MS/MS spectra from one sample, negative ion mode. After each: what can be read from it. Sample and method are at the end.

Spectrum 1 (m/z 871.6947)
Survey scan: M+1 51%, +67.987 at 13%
- WEAK [<15%]: 777.357	662.056	652.195	232.286	127.000	112.985	102.063	92.071 [C3H10NO2-]
- MEDIUM [15-50%]: 798.657	168.043 [C4H11NO4P-]	92.076	61.987
- STRONG [>50%]: 797.656 [C46H90N2O6P- (loss of C3H6O2)]
-> Ion formula C49H96N2O8P-; adduct and structure open. Likely class: Sphingolipids. Elutes at 12.5 min. CE 24.

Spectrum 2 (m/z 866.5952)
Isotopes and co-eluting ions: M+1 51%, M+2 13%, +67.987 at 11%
- WEAK [<15%]: 821.587	819.582 [C47H82NO8P-•]	793.555	714.800	506.327 [C25H49NO7P-]	329.251	282.252	259.243 [C19H31-]	92.075	61.987
- MEDIUM [15-50%]: 792.555 [C45H79NO8P- (loss of C3H6O2)]	304.237	281.249 [C18H33O2-]
- STRONG [>50%]: 303.234 [C20H31O2-]
-> phosphatidylcholine; PC 18:1_20:4; C46H82NO8P; [M+CH3COO]-. Elutes at 12.6 min. CE 24.

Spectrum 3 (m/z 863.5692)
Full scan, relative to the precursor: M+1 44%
- WEAK [<15%]: 559.204	506.696	431.479	324.885	282.252
- MEDIUM [15-50%]: 839.760	581.311 [C27H50O11P-]	419.257 [C21H40O6P-]	283.265 [C18H35O2-]	281.250 [C18H33O2-]	241.012 [C6H10O8P-]	92.075	61.987
- STRONG [>50%]: 863.560 [precursor]
-> [M-H]- of PI 18:0_18:1, C45H85O13P (rule-based lipid annotation). Elutes at 11.7 min. CE 24.

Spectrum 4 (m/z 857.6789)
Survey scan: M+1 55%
- WEAK [<15%]: 798.520	281.248	122.984	92.075	83.024	78.958
- MEDIUM [15-50%]: 798.661	168.043 [C4H11NO4P-]
- STRONG [>50%]: 797.657 [C46H90N2O6P- (loss of C2H4O2)]
-> Fragments are those of a sphingomyelin. Mass fits SM 42:2;O2, C47H93N2O6P, as [M+HCOO]-. Elutes at 11.7 min. CE 24.

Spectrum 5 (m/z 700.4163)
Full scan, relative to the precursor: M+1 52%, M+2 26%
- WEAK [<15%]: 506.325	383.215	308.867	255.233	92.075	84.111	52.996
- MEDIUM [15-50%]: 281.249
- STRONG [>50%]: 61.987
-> Unassigned. Elutes at 12.3 min. CE 24.

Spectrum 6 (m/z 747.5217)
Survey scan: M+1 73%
- WEAK [<15%]: 688.533	687.540	451.391	413.934	285.923	256.237	152.996 [C3H6O5P-]	92.073	66.056	61.987
- MEDIUM [15-50%]: 747.523 [precursor]	282.252	255.234 [C16H31O2-]
- STRONG [>50%]: 281.249 [C18H33O2-]
-> phosphatidylglycerol (or its isomer BMP); PG 16:0_18:1; C40H77O10P; [M-H]-. Elutes at 11.3 min. CE 24.

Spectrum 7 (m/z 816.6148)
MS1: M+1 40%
- WEAK [<15%]: 629.868	280.237	179.010	175.935	137.907	92.071 [C3H10NO2-]	61.987
- MEDIUM [15-50%]: 757.599	756.590	282.254	92.076
- STRONG [>50%]: 281.249 [C18H33O2-]	279.234 [C18H31O2-]
-> Ion formula C45H87NO9P-; adduct and structure open. Likely class: Glycerophospholipids. Elutes at 10.7 min. CE 24.

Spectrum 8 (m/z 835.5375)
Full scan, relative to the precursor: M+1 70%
- WEAK [<15%]: 787.214	782.996	775.605	440.048	284.269
- MEDIUM [15-50%]: 774.600	311.296 [C20H39O2-]	283.265 [C18H35O2-]	282.253	241.013 [C6H10O8P-]
- STRONG [>50%]: 835.535 [precursor]	281.250	255.233 [C16H31O2-]	61.987
-> Lipid: PI 16:0_18:1 (C43H81O13P, [M-H]-). Elutes at 11.2 min. CE 24.

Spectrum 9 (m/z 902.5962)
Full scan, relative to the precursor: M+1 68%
- WEAK [<15%]: 774.991	192.950	112.984
- MEDIUM [15-50%]: 842.571 [C49H81NO8P- (loss of C2H4O2)]	423.140	331.265 [C22H35O2-]	289.285	281.248 [C18H33O2-]	214.116	127.001	92.073
- STRONG [>50%]: 303.233 [C20H31O2-]
-> [M+HCOO]- of PC 20:4_22:4, C50H84NO8P (rule-based lipid annotation). Elutes at 12.2 min. CE 24.

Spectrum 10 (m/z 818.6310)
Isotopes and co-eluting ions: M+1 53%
- WEAK [<15%]: 759.612	744.565	627.522	494.362 [C25H53NO6P-]	309.281	279.234	255.234 [C16H31O2-]	92.075	61.987
- MEDIUM [15-50%]: 758.610 [C43H85NO7P- (loss of C2H4O2)]	282.253
- STRONG [>50%]: 281.249 [C18H33O2-]
-> Ion C45H89NO9P-, likely [M+HCOO]- of C44H88NO7P; structure open. Likely class: Glycerophospholipids. Elutes at 11.6 min. CE 24.

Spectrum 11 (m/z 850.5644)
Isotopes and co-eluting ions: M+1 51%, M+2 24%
- WEAK [<15%]: 301.219	280.237	255.233 [C16H31O2-]	180.839	89.023	66.979
- MEDIUM [15-50%]: 790.538	304.239	279.234 [C18H31O2-]	92.074
- STRONG [>50%]: 303.234 [C20H31O2-]	61.987
-> phosphatidylcholine; PC 18:2_20:4; C46H80NO8P; [M+HCOO]-. Elutes at 11.9 min. CE 24.

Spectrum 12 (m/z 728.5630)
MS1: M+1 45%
- WEAK [<15%]: 728.562 [precursor]	464.316 [C23H47NO6P-]	446.306	309.281
- MEDIUM [15-50%]: 282.253
- STRONG [>50%]: 281.249 [C18H33O2-]
-> Ion formula C41H79NO7P-; adduct and structure open. Likely class: Glycerophospholipids. Elutes at 10.9 min. CE 24.

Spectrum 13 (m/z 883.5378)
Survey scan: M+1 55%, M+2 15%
- WEAK [<15%]: 579.289	304.240	255.071	225.873	223.000	169.125
- MEDIUM [15-50%]: 417.242 [C21H38O6P-]	303.235	281.249 [C18H33O2-]	241.013 [C6H10O8P-]	152.995 [C3H6O5P-]	92.076	61.987
- STRONG [>50%]: 883.536 [precursor]
-> Lipid: PI 18:1_20:4 (C47H81O13P, [M-H]-). Elutes at 10.7 min. CE 24.

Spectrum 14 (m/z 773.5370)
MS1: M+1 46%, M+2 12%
- WEAK [<15%]: 309.281 [C20H37O2-]	161.960	92.071	75.031
- MEDIUM [15-50%]: 773.539 [precursor]	282.253	92.076	61.987
- STRONG [>50%]: 281.249 [C18H33O2-]
-> Ion formula C42H78O10P-; adduct and structure open. Likely class: Glycerophospholipids. Elutes at 11.4 min. CE 24.

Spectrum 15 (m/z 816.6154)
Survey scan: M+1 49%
- WEAK [<15%]: 649.650 [C43H85O3- (loss of C2H2NO6P)]	520.085	502.507	434.202	427.230	250.308
- MEDIUM [15-50%]: 757.603	756.587	282.253	92.072 [C3H10NO2-]	61.987
- STRONG [>50%]: 281.249 [C18H33O2-]	279.234 [C18H31O2-]
-> Ion formula C45H87NO9P-; adduct and structure open. Likely class: Glycerophospholipids. Elutes at 11.1 min. CE 24.

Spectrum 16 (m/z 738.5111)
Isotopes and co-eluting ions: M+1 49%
- WEAK [<15%]: 738.508 [precursor]	662.595	452.280 [C21H43NO7P-]	380.903	259.242	256.236	196.037	140.011 [C2H7NO4P-]	92.078	92.073	61.987
- MEDIUM [15-50%]: 304.238	255.233 [C16H31O2-]
- STRONG [>50%]: 303.234 [C20H31O2-]
-> Lipid: PE 16:0_20:4 (C41H74NO8P, [M-H]-). Elutes at 12.7 min. CE 24.

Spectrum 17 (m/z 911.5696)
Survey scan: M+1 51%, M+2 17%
- MEDIUM [15-50%]: 589.588	365.161 [C19H25O7-]	331.267	281.250 [C18H33O2-]	241.012 [C6H10O8P-]	127.001	106.908	92.074
- STRONG [>50%]: 911.572 [precursor]
-> Fragments are those of a phosphatidylinositol. Mass fits PI 18:1_22:4, C49H85O13P, as [M-H]-. Elutes at 11.1 min. CE 24.

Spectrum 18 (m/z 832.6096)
- WEAK [<15%]: 772.615	771.642	759.607	508.345	494.363 [C25H53NO6P-]	309.280	283.265 [C18H35O2-]	279.233 [C18H31O2-]	168.042	61.987	59.013
- MEDIUM [15-50%]: 758.611 [C43H85NO7P- (loss of C2H2O3)]	282.252
- STRONG [>50%]: 281.249 [C18H33O2-]
-> Ion C45H87NO10P-, likely [M+HCOO]- of C44H86NO8P; structure open. Likely class: Glycerophospholipids. Elutes at 11.6 min. CE 24.

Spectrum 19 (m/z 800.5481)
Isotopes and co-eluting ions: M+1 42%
- MEDIUM [15-50%]: 740.523 [C41H75NO8P- (loss of C2H4O2)]	529.992	471.883	431.187	281.250	278.350	277.218 [C18H29O2-]	255.234 [C16H31O2-]	227.203	92.076	83.024	61.987
- STRONG [>50%]: 279.234 [C18H31O2-]	253.218 [C16H29O2-]
-> Fragments are those of a phosphatidylcholine. Mass fits PC 34:3, C42H78NO8P, as [M+HCOO]-. Elutes at 12.3 min. CE 24.

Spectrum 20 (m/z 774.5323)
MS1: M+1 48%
- WEAK [<15%]: 623.924	458.304 [C24H45NO5P-]	61.987
- MEDIUM [15-50%]: 714.505	312.301	283.265 [C18H35O2-]	281.250	279.234 [C18H31O2-]	254.220	227.202 [C14H27O2-]	92.077	92.072 [C3H10NO2-]
- STRONG [>50%]: 311.297 [C20H39O2-]	253.217 [C16H29O2-]
-> Lipid: PC 16:1_16:1 (C40H76NO8P, [M+HCOO]-). Elutes at 12.1 min. CE 24.

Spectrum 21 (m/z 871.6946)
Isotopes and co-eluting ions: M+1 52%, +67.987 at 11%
- WEAK [<15%]: 401.385	281.248	212.856	160.077	132.030	118.971	112.985	92.075	83.024	78.958	61.987
- MEDIUM [15-50%]: 798.662	168.042 [C8H8O4-•]
- STRONG [>50%]: 797.657 [C46H90N2O6P- (loss of C3H6O2)]
-> Lipid SM 42:2;O2 (C47H93N2O6P, [M+CH3COO]-); chains and positions are not fixed. Elutes at 11.7 min. CE 24.

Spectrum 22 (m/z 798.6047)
- WEAK [<15%]: 798.600 [precursor]	382.446	330.312	283.265 [C18H35O2-]	203.892
- MEDIUM [15-50%]: 738.510	337.312 [C22H41O2-]	335.296 [C22H39O2-]	303.233 [C20H31O2-]	227.202 [C14H27O2-]	216.852	158.975	115.920
- STRONG [>50%]: 281.249 [C18H33O2-]
-> Ion formula C45H85NO8P-; adduct and structure open. Likely class: Glycerophospholipids. Elutes at 11.8 min. CE 24.

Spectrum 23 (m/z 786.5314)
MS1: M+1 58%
- MEDIUM [15-50%]: 726.302	283.266 [C18H35O2-]	194.239	152.995 [C3H6O5P-]	132.846	99.992	78.958	65.010	62.922	61.987
- STRONG [>50%]: 281.250 [C18H33O2-]
-> Ion formula C42H77NO10P-; adduct and structure open. Likely class: Glycerophospholipids. Elutes at 10.7 min. CE 24.

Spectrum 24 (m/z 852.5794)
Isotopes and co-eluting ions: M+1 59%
- WEAK [<15%]: 793.555	506.325 [C25H49NO7P-]	331.264 [C22H35O2-]	282.252	259.244 [C19H31-]	253.219 [C16H29O2-]	224.070 [C7H15NO5P-]	168.042	92.075	61.987
- MEDIUM [15-50%]: 792.557 [C45H79NO8P- (loss of C2H4O2)]	304.237
- STRONG [>50%]: 303.234 [C20H31O2-]	281.249 [C18H33O2-]
-> PC 18:1_20:4, C46H82NO8P, [M+HCOO]-; phosphatidylcholine by its class-specific fragments. Chain lengths come from the fragments; sn-positions and double-bond positions are open. Elutes at 12.6 min. CE 24.

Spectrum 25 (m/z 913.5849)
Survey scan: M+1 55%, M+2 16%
- WEAK [<15%]: 581.311 [C27H50O11P-]	507.747	284.268	223.001 [C6H8O7P-]	209.253	152.995	92.077	92.072
- MEDIUM [15-50%]: 419.256	331.265 [C22H35O2-]	283.265 [C18H35O2-]	241.012 [C6H10O8P-]	127.000
- STRONG [>50%]: 913.586 [precursor]
-> PI 18:0_22:4, C49H87O13P, [M-H]-; phosphatidylinositol by its class-specific fragments. Double-bond positions are not determined. Elutes at 11.5 min. CE 24.

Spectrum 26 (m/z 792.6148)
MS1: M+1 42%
- WEAK [<15%]: 764.344	558.193	401.968	376.303	329.252	282.254	254.223	253.218 [C16H29O2-]	126.099
- MEDIUM [15-50%]: 732.586	256.238	61.987
- STRONG [>50%]: 281.249 [C18H33O2-]	255.234 [C16H31O2-]
-> Ion formula C43H87NO9P-; adduct and structure open. Likely class: Glycerophospholipids. Elutes at 12.1 min. CE 24.

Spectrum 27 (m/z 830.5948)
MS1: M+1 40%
- WEAK [<15%]: 770.575	756.587	282.250	168.043 [C4H11NO4P-]	61.987
- MEDIUM [15-50%]: 279.233 [C18H31O2-]
- STRONG [>50%]: 281.250 [C18H33O2-]
-> Head-group and chain ions give phosphatidylcholine: PC 18:1_18:1, C44H84NO8P, [M+HCOO]-. Elutes at 10.9 min. CE 24.

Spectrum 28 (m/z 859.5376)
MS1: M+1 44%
- WEAK [<15%]: 579.299	380.126 [C22H20O6-•]	311.295 [C20H39O2-]	92.078	71.934
- MEDIUM [15-50%]: 799.667	417.242 [C21H38O6P-]	279.234 [C18H31O2-]	241.012 [C6H10O8P-]	168.043 [C8H8O4-•]	92.073	61.987
- STRONG [>50%]: 859.540 [precursor]	281.248
-> phosphatidylinositol; PI 18:1_18:2; C45H81O13P; [M-H]-. Elutes at 10.9 min. CE 24.

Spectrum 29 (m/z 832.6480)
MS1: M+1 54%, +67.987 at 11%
- WEAK [<15%]: 773.637	759.618	494.362 [C25H53NO6P-]	309.280 [C20H37O2-]	283.265 [C18H35O2-]	168.043 [C4H11NO4P-]	78.958	61.987	59.012
- MEDIUM [15-50%]: 772.646	771.641	758.610 [C43H85NO7P- (loss of C3H6O2)]	282.253
- STRONG [>50%]: 281.249 [C18H33O2-]
-> Ion C46H91NO9P-, likely [M+CH3COO]- of C44H88NO7P; structure open. Likely class: Glycerophospholipids. Elutes at 11.8 min. CE 24.

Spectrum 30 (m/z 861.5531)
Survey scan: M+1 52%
- WEAK [<15%]: 800.661	799.660	545.191	282.253	223.001	152.996 [C3H6O5P-]	95.979	92.073	61.987
- MEDIUM [15-50%]: 579.296 [C27H48O11P-]	417.242 [C21H38O6P-]	241.012 [C6H10O8P-]
- STRONG [>50%]: 861.553 [precursor]	281.249 [C18H33O2-]
-> phosphatidylinositol; PI 18:1_18:1; C45H83O13P; [M-H]-. Elutes at 11.3 min. CE 24.

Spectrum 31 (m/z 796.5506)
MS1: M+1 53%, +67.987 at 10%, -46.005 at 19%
- WEAK [<15%]: 729.556	719.073	711.344	564.893	464.316 [C23H47NO6P-]	349.274 [C20H38NaO3-]	335.121	296.182	282.253	92.074	90.022
- MEDIUM [15-50%]: 728.557	61.987
- STRONG [>50%]: 281.249 [C18H33O2-]
-> Ion formula C42H80NNaO9P-; adduct and structure open. Likely class: Glycerophospholipids. This ion alone may not settle the call. Elutes at 10.8 min. CE 24.

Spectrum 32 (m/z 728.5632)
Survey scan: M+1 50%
- WEAK [<15%]: 728.565 [precursor]	507.143	479.508	464.316 [C23H47NO6P-]	282.254	279.234 [C18H31O2-]	217.999	151.181	92.073	85.990
- STRONG [>50%]: 281.249 [C18H33O2-]
-> Ion C41H79NO7P-, likely [M-H]- of C41H80NO7P; structure open. Likely class: Glycerophospholipids. Elutes at 12.6 min. CE 24.

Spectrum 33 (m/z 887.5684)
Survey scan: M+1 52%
- WEAK [<15%]: 152.995
- MEDIUM [15-50%]: 885.541	581.309 [C27H50O11P-]	419.258 [C21H40O6P-]	305.249 [C20H33O2-]	303.234 [C20H31O2-]	283.265 [C18H35O2-]	281.250 [C18H33O2-]	127.001	112.984	92.074	61.987
- STRONG [>50%]: 887.569 [precursor]	241.013 [C6H10O8P-]
-> Level 3: PI 18:0_20:3 | C47H85O13P | [M-H]-. Elutes at 11.5 min. CE 24.

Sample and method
Organism or sample type: Homo sapiens
Instrument: Thermo Q Exactive Orbitrap
This injection: material: cultured cells; strain: mobilized peripheral blood CD34+ cells; group: mPB-CD34+; chromatography: Reversed phase; ACQUITY UPLC HSS T3 (150 x 2.1mm,1.8um)
Data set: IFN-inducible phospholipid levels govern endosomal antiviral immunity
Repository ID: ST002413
